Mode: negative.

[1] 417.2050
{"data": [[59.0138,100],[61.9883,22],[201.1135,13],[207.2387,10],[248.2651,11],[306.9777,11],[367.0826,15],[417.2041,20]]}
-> Unknown. Collision energy 27.5.

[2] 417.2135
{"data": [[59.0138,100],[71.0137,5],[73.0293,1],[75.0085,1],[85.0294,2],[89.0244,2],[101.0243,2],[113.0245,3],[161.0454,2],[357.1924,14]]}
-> Level 4: C20H33O9-. Collision energy 27.5.

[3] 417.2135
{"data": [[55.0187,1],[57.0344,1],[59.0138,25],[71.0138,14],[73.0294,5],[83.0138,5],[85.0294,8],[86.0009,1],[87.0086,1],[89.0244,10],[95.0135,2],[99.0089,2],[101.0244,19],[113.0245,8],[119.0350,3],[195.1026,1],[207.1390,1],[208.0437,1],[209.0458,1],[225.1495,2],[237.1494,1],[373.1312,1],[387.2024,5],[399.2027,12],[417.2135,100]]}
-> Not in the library, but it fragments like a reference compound (CC1=C(COC2OC(CO)C(O)C(O)C2O)C(C(CO)C(=O)O)CC1) offset by +56.0626 = +C4H8. Likely C20H34O9, observed as [M-H]-. The link is tentative. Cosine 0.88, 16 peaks. Collision energy 27.5.

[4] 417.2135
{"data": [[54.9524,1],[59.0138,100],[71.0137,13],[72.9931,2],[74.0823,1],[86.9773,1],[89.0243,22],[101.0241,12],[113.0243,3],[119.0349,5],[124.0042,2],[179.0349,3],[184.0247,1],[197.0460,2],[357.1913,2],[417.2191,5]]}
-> Ion C20H33O9-, likely [M-H]- of C20H34O9; structure open. (p = 0.96). Collision energy 27.5.

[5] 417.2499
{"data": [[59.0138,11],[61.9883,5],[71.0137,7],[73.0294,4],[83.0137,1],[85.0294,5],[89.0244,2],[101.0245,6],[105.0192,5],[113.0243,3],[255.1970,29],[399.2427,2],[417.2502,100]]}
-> The ion is C21H37O8-. (p = 1.00). Collision energy 27.5.

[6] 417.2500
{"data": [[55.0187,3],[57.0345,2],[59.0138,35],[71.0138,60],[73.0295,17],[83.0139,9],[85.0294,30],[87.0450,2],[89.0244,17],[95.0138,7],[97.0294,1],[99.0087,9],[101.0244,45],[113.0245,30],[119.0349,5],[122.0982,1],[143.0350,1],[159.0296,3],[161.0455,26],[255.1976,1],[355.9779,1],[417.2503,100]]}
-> Ion C21H37O8-, likely [M-H]- of C21H38O8; structure open. (p = 0.98). Collision energy 27.5.

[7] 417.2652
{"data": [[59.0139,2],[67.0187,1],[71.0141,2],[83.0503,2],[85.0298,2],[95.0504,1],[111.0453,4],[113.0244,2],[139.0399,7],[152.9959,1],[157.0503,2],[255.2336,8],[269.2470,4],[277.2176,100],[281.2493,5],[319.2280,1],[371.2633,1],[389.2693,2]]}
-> Best ion formula, uncertain: C25H37O5-. (p = 0.83). Collision energy 27.5.

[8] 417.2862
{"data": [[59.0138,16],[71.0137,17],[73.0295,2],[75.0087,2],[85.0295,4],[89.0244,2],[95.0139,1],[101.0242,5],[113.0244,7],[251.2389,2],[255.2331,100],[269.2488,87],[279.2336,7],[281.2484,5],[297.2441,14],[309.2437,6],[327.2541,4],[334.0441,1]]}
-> Ion C22H41O7-, likely [M-H]- of C22H42O7; structure open. (p = 0.97). Collision energy 27.5.
Chance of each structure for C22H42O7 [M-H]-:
- CCCCCCCCCCCCCCCC(=O)C1(O)OC(CO)C(O)C(O)C1O (24%)
- CCCCCCCCCCCCCCCC(=O)C(O)C(=O)C(O)C(O)C(O)CO (in silico) (4%)
- other (72%)

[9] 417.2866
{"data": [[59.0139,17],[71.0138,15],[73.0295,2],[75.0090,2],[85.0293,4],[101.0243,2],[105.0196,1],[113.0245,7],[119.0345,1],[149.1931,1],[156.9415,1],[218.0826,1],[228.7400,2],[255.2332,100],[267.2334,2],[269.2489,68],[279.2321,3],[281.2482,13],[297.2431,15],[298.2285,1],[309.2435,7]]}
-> Ion C22H41O7-, likely [M-H]- of C22H42O7; structure open. (p = 0.96). Collision energy 27.5.
Chance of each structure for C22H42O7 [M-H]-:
- CCCCCCCCCCCCCCCC(=O)C1(O)OC(CO)C(O)C(O)C1O (24%)
- CCCCCCCCCCCCCCCC(=O)C(O)C(=O)C(O)C(O)C(O)CO (in silico) (4%)
- other (72%)

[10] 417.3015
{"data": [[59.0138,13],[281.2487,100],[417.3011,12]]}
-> Ion C26H41O4-, likely [M-H]- of C26H42O4; structure open. (p = 0.92). Collision energy 27.5.

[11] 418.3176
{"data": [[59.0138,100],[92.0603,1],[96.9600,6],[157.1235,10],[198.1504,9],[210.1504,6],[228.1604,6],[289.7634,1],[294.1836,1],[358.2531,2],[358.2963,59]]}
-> The ion is C22H44NO6-. (p = 0.99). Collision energy 27.5.

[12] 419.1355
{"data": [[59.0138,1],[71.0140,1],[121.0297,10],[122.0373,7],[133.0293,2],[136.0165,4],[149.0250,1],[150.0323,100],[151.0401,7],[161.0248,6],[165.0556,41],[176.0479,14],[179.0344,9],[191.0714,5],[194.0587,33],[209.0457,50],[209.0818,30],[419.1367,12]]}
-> The ion is C21H23O9-. (p = 0.91). Collision energy 27.5.

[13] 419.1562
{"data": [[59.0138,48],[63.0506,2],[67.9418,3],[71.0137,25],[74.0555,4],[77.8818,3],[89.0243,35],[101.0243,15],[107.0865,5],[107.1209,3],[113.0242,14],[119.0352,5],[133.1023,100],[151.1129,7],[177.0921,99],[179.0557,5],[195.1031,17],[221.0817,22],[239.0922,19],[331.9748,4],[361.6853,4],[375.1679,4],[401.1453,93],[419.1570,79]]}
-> Ion C18H27O11-, likely [M-H]- of C18H28O11; structure open. (p = 0.99). Collision energy 27.5.

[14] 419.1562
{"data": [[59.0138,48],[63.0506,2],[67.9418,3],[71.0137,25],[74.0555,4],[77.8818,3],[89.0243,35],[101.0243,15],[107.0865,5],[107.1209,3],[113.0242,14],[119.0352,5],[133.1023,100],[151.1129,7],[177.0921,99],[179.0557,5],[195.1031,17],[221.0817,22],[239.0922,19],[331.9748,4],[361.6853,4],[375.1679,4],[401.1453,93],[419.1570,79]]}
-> Ion C18H27O11-, likely [M-H]- of C18H28O11; structure open. (p = 0.99). Collision energy 27.5.

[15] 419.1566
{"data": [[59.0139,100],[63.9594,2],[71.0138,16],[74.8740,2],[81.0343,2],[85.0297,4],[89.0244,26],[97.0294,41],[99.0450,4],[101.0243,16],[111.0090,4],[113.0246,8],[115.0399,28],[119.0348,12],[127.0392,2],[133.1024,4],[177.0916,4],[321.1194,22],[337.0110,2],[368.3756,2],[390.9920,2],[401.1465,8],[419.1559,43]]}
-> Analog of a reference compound (CC1=C(COC2OC(CO)C(O)C(O)C2O)C(C(CO)C(=O)O)CC1); mass difference +58.0055, +C2H2O2. That gives C18H28O11 ([M-H]-). The link is tentative. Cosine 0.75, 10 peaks. Collision energy 27.5.

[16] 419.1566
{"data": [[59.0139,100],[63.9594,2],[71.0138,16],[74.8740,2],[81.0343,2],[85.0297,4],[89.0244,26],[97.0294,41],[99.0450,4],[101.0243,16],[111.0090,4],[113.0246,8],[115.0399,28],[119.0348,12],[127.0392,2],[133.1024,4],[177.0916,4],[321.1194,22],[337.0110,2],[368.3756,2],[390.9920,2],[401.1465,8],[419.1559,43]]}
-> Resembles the [M-H]- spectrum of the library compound (CC1=C(COC2OC(CO)C(O)C(O)C2O)C(C(CO)C(=O)O)CC1, m/z 361.1504); the precursor differs by +C2H2O2. Ion C18H27O11-, neutral C18H28O11. The formula is firmer than the structure. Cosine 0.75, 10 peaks. Collision energy 27.5.

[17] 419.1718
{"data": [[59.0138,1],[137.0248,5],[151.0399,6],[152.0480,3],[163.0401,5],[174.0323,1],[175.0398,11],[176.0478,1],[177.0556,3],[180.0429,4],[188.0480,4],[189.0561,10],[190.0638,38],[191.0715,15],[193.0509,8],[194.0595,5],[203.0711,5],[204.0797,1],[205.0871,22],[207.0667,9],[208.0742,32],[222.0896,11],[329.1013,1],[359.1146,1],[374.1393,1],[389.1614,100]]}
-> Ion C22H27O8-, likely [M-H]- of C22H28O8; structure open. (p = 0.98). Collision energy 27.5.
Chance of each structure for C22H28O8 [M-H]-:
- COc1cc(CC2COC(c3cc(OC)c(O)c(OC)c3)C2CO)cc(OC)c1O (43%)
- other (57%)

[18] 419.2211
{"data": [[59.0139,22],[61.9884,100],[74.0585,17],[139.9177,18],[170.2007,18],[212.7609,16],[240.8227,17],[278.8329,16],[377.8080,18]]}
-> Not annotated. Collision energy 27.5.

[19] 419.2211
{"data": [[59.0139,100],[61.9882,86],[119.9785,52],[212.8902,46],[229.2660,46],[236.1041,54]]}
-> No annotation. Collision energy 27.5.

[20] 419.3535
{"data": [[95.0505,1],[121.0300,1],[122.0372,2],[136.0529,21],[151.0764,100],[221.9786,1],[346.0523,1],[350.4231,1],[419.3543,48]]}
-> Ion C27H47O3-, likely [M-H]- of C27H48O3; structure open. (p = 0.97). Collision energy 27.5.
Chance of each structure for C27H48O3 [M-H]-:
- Cc1cc(O)cc(CCC(C)(O)CCCC(C)CCCC(C)CCCC(C)C)c1O (35%)
- Cc1cc(CCC(C)(O)CCCC(C)CCCC(C)CCCC(C)C)cc(O)c1O (5%)
- Cc1cc(O)c(CCC(C)(O)CCCC(C)CCCC(C)CCCC(C)C)cc1O (in silico) (3%)
- other (57%)

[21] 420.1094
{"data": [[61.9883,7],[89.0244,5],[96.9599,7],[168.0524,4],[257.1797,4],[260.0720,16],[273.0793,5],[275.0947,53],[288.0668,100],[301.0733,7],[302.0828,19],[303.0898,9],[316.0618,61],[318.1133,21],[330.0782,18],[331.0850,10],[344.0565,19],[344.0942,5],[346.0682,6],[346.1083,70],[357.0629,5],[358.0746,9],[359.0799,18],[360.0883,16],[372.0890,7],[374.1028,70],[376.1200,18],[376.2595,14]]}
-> The ion is C23H18NO7-. (p = 0.91). Collision energy 27.5.

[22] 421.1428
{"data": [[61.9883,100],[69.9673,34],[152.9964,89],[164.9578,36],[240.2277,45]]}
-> Not annotated. Collision energy 27.5.

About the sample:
Study organism: Coptis chinensis
Mass spectrometer: Q Exactive
Title: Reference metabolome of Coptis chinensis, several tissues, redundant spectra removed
